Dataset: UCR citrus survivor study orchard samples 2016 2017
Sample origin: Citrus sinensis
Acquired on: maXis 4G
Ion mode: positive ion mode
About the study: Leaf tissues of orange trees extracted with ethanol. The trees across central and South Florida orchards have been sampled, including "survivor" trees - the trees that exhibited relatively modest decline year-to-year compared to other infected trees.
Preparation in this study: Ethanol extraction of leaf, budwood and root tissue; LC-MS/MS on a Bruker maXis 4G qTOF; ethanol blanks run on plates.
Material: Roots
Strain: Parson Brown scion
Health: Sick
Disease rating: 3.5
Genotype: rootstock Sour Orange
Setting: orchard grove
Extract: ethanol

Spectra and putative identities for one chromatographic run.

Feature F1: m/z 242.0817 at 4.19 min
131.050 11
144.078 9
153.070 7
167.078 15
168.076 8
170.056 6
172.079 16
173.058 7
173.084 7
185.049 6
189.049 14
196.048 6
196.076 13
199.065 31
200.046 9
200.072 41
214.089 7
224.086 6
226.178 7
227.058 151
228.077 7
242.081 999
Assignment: Likely formula C14H11NO3 ([M+H]+, ion C14H12NO3+). Class: Quinolines and derivatives.
Structure candidates for C14H11NO3 [M+H]+, most likely first: 1,3-dihydroxy-N-methylacridone, Cn1c2ccccc2c(=O)c2c(O)cc(O)cc21: 49%; 3,8-dihydroxy-5-methylphenanthridin-6-one, Cn1c(=O)c2cc(O)ccc2c2ccc(O)cc21: 6%; 1,3-dihydroxy-8-methyl-10H-acridin-9-one, Cc1cccc2[nH]c3cc(O)cc(O)c3c(=O)c12: 5%; something else: 40%
Peak formulas, by exact mass: 131.050 = C9H7O+; 153.070 = C12H9+ (C2H3NO3 lost); 196.076 = C13H10NO+ (CH2O2 lost); 200.072 = C12H10NO2+ (C2H2O lost); 242.081 = precursor

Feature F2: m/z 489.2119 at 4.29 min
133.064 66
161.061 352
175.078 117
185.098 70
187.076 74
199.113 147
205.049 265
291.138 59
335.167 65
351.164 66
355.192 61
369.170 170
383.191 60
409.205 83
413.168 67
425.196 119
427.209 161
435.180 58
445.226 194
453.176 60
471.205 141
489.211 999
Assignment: Likely formula C26H32O9 ([M+H]+, ion C26H33O9+).
Structure candidates for C26H32O9 [M+H]+, most likely first: isolimonoic acid, CC1(C)OCC2(C(O)CC(=O)O)C1CC(=O)C1(C)C2CCC2(C)C(c3ccoc3)OC(=O)C3OC321: 15%; CC1(C)OC(=O)CC(O)C2(C)C1CC(=O)C1(C)C2C(O)CC2(C)C(c3ccoc3)OC(=O)C3OC321: 9%; Ichangin, CC(C)(O)C1CC(=O)C2(C)C(CCC3(C)C(c4ccoc4)OC(=O)C4OC432)C12COC(=O)CC2O: 6%; CC1(C)OC(CC(=O)O)C2(CO)C1CC(=O)C1(C)C2CCC2(C)C(c3ccoc3)OC(=O)C3OC321: 3%; something else: 67%
Peak formulas, by exact mass: 161.061 = C10H9O2+; 185.098 = C13H13O+; 187.076 = C12H11O2+; 199.113 = C14H15O+; 205.049 = C11H9O4+; 291.138 = C20H19O2+; 335.167 = C22H23O3+; 351.164 = C15H27O9+; 355.192 = C22H27O4+; 369.170 = C22H25O5+; 409.205 = C25H29O5+ (CH4O4 lost); 425.196 = C25H29O6+ (CH2O2 + H2O lost); 427.209 = C25H31O6+ (CH2O3 lost); 435.180 = C26H27O6+ (3 H2O lost); 445.226 = C25H33O7+ (CO2 lost); 471.205 = C26H31O8+ (H2O lost); 489.211 = precursor

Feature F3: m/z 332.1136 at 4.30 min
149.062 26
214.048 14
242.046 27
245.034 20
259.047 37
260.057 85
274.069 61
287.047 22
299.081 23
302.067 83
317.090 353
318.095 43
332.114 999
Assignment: Likely formula C17H17NO6 ([M+H]+, ion C17H18NO6+).
Peak formulas, by exact mass: 242.046 = C13H8NO4+ (C4H10O2 lost); 260.057 = C13H10NO5+ (C4H8O lost); 302.067 = C15H12NO6+ (C2H6 lost); 332.114 = precursor

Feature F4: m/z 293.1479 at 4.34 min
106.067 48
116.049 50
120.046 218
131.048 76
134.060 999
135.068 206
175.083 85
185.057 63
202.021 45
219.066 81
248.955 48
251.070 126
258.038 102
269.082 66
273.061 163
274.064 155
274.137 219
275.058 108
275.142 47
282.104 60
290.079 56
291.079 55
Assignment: Not annotated.

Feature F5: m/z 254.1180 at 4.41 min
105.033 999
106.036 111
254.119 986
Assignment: The ion is C16H16NO2+.
Peak formulas, by exact mass: 105.033 = C7H5O+; 254.119 = precursor

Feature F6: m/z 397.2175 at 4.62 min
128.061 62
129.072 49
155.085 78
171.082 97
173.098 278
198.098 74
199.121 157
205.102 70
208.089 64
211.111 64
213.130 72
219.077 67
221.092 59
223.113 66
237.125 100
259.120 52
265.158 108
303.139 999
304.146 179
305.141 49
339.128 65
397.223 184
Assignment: Not annotated.

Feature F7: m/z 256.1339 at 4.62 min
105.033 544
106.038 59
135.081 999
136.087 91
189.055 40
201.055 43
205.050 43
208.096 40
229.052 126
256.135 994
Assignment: The ion is C16H18NO2+.
Peak formulas, by exact mass: 105.033 = C7H5O+; 135.081 = C9H11O+; 256.135 = precursor

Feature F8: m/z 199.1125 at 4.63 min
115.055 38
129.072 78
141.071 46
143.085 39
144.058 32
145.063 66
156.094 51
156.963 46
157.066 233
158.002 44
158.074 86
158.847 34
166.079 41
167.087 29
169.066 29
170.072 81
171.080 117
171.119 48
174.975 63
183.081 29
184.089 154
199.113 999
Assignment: The ion is C14H15O+.
Peak formulas, by exact mass: 115.055 = C9H7+ (C5H8O lost); 141.071 = C11H9+ (C3H6O lost); 143.085 = C11H11+ (C3H4O lost); 157.066 = C11H9O+ (C3H6 lost); 167.087 = C13H11+ (CH4O lost); 169.066 = C12H9O+ (C2H6 lost); 171.080 = C12H11O+ (C2H4 lost); 171.119 = C13H15+ (CO lost); 183.081 = C13H11O+ (CH4 lost); 199.113 = precursor

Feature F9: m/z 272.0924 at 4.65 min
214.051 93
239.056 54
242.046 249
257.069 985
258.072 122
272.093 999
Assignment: Likely formula C15H13NO4 ([M+H]+, ion C15H14NO4+).
Peak formulas, by exact mass: 214.051 = C12H8NO3+ (C3H6O lost); 242.046 = C13H8NO4+ (C2H6 lost); 272.093 = precursor

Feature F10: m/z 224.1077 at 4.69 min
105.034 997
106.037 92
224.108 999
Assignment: The ion is C15H14NO+. May be an in-source fragment.
Peak formulas, by exact mass: 105.034 = C7H5O+; 224.108 = precursor

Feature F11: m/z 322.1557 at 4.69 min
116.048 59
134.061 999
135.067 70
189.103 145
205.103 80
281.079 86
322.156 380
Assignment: Likely formula C19H19N3O2 ([M+H]+, ion C19H20N3O2+).
Structure candidates for C19H19N3O2 [M+H]+, most likely first: CNc1ccccc1C(=O)N1CCOC(c2cccc(C#N)c2)C1 (in silico): 13%; something else: 87%
Peak formulas, by exact mass: 116.048 = C8H6N+; 134.061 = C8H8NO+; 189.103 = C11H13N2O+; 205.103 = C16H13+; 322.156 = precursor

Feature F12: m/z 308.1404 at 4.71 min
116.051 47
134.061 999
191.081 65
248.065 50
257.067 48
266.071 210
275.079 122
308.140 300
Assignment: Likely formula C18H17N3O2 ([M+H]+, ion C18H18N3O2+).
Structure candidates for C18H17N3O2 [M+H]+, most likely first: Anitrazafen, COc1ccc(-c2nnc(C)nc2-c2ccc(OC)cc2)cc1: 37%; CNc1ccccc1C(=O)NCC(=O)c1c[nH]c2ccccc12 (in silico): 7%; something else: 56%
Peak formulas, by exact mass: 134.061 = C8H8NO+; 191.081 = C10H11N2O2+; 308.140 = precursor

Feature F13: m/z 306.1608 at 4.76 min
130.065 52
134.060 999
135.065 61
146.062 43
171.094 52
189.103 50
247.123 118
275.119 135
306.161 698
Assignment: Likely formula C19H19N3O ([M+H]+, ion C19H20N3O+).
Peak formulas, by exact mass: 130.065 = C9H8N+; 134.060 = C8H8NO+; 146.062 = C9H8NO+; 171.094 = C11H11N2+; 189.103 = C11H13N2O+; 247.123 = C17H15N2+ (C2H5NO lost); 275.119 = C18H15N2O+ (CH5N lost); 306.161 = precursor

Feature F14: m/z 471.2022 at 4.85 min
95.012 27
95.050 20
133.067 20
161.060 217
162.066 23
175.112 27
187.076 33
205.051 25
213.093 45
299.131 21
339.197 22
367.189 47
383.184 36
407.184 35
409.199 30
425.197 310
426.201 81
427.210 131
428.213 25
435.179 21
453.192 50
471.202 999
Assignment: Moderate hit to Limonin, CC1(C)OC2CC(=O)OCC23C1CC(=O)C1(C)C3CCC2(C)C(c3ccoc3)OC(=O)C3OC321; C26H30O8 as [M+H]+. The formula is firmer than the structure.
Peak formulas, by exact mass: 95.012 = C5H3O2+; 95.050 = C6H7O+; 161.060 = C10H9O2+; 187.076 = C12H11O2+; 205.051 = C11H9O4+; 213.093 = C14H13O2+; 339.197 = C22H27O3+; 367.189 = C23H27O4+; 383.184 = C23H27O5+ (C3H4O3 lost); 407.184 = C25H27O5+ (CH2O2 + H2O lost); 409.199 = C25H29O5+ (CH2O3 lost); 425.197 = C25H29O6+ (CH2O2 lost); 427.210 = C25H31O6+ (CO2 lost); 435.179 = C26H27O6+ (2 H2O lost); 453.192 = C26H29O7+ (H2O lost); 471.202 = precursor

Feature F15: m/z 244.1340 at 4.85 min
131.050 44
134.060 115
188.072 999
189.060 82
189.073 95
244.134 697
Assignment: Likely formula C15H17NO2 ([M+H]+, ion C15H18NO2+).
Structure candidates for C15H17NO2 [M+H]+, most likely first: Cn1c(=O)c2c(c3ccccc31)OC(C)(C)CC2: 20%; something else: 80%
Peak formulas, by exact mass: 131.050 = C9H7O+; 134.060 = C8H8NO+; 188.072 = C11H10NO2+ (C4H8 lost); 244.134 = precursor

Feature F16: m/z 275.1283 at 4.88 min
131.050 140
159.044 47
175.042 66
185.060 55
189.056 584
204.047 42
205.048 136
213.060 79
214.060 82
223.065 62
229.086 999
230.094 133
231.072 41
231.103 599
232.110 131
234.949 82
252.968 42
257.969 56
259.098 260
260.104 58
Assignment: Likely formula C16H18O4 ([M+H]+, ion C16H19O4+).
Peak formulas, by exact mass: 131.050 = C9H7O+; 159.044 = C10H7O2+; 185.060 = C12H9O2+ (C4H10O2 lost); 189.056 = C11H9O3+ (C5H10O lost); 205.048 = C11H9O4+ (C5H10 lost); 229.086 = C14H13O3+ (C2H6O lost); 231.103 = C14H15O3+ (C2H4O lost); 259.098 = C15H15O4+ (CH4 lost)

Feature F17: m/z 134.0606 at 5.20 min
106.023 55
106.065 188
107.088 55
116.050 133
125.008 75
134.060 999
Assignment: The ion is C8H8NO+. May be an in-source fragment.
Peak formulas, by exact mass: 106.065 = C7H8N+ (CO lost); 116.050 = C8H6N+ (H2O lost); 134.060 = precursor

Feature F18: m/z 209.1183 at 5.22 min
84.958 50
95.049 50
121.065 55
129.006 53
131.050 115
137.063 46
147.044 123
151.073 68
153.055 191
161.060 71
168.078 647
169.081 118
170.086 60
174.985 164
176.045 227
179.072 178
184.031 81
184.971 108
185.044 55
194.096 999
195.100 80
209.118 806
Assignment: Likely formula C12H16O3 ([M+H]+, ion C12H17O3+).
Structure candidates for C12H16O3 [M+H]+, most likely first: Elemicin, C=CCc1cc(OC)c(OC)c(OC)c1: 53%; gamma-Asarone, C=CCc1cc(OC)c(OC)cc1OC: 15%; 1,2,3-trimethoxy-4-prop-2-enylbenzene, C=CCc1ccc(OC)c(OC)c1OC: 5%; something else: 27%
Peak formulas, by exact mass: 95.049 = C6H7O+; 121.065 = C8H9O+ (C4H8O2 lost); 131.050 = C9H7O+ (C3H10O2 lost); 147.044 = C9H7O2+ (C3H10O lost); 153.055 = C8H9O3+ (C4H8 lost); 161.060 = C10H9O2+ (C2H8O lost); 179.072 = C10H11O3+ (C2H6 lost); 209.118 = precursor

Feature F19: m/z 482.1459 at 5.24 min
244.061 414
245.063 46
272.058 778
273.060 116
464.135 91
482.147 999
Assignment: Likely formula C25H23NO9 ([M+H]+, ion C25H24NO9+).
Peak formulas, by exact mass: 244.061 = C13H10NO4+; 272.058 = C14H10NO5+; 464.135 = C25H22NO8+ (H2O lost); 482.147 = precursor

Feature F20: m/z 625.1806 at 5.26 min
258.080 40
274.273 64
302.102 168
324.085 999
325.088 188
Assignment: The ion is C32H30N2NaO10+.

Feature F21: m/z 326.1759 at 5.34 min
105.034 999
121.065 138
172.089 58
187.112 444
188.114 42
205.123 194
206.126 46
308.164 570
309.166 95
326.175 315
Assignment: Likely formula C20H23NO3 ([M+H]+, ion C20H24NO3+).
Peak formulas, by exact mass: 105.034 = C7H5O+; 121.065 = C8H9O+; 187.112 = C13H15O+; 205.123 = C13H17O2+; 308.164 = C20H22NO2+ (H2O lost); 326.175 = precursor

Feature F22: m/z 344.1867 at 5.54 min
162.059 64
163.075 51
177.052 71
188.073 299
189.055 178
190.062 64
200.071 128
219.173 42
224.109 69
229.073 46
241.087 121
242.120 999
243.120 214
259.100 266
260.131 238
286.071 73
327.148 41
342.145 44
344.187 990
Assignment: The ion is C20H26NO4+. Class: Quinolines and derivatives.
Peak formulas, by exact mass: 163.075 = C10H11O2+; 189.055 = C11H9O3+; 200.071 = C12H10NO2+; 219.173 = C15H23O+; 224.109 = C15H14NO+; 241.087 = C15H13O3+; 242.120 = C15H16NO2+; 344.187 = precursor

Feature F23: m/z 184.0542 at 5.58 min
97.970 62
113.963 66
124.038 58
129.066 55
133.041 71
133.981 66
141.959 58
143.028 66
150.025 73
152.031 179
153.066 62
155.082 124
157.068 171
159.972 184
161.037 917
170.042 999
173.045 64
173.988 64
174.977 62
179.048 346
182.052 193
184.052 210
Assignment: No annotation.

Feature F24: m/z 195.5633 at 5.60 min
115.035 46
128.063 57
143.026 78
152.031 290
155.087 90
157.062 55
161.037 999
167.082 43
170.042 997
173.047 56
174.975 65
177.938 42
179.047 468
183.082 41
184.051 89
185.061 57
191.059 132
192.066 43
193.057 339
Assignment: Not annotated.

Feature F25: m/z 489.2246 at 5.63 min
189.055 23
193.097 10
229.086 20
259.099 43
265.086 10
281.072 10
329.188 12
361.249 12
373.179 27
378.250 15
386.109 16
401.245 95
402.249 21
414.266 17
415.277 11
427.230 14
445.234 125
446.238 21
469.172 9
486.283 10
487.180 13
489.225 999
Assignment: Likely formula C28H34O6 ([M+Na]+, ion C28H34NaO6+).
Peak formulas, by exact mass: 189.055 = C11H9O3+; 259.099 = C15H15O4+; 445.234 = C27H34NaO4+ (CO2 lost); 489.225 = precursor
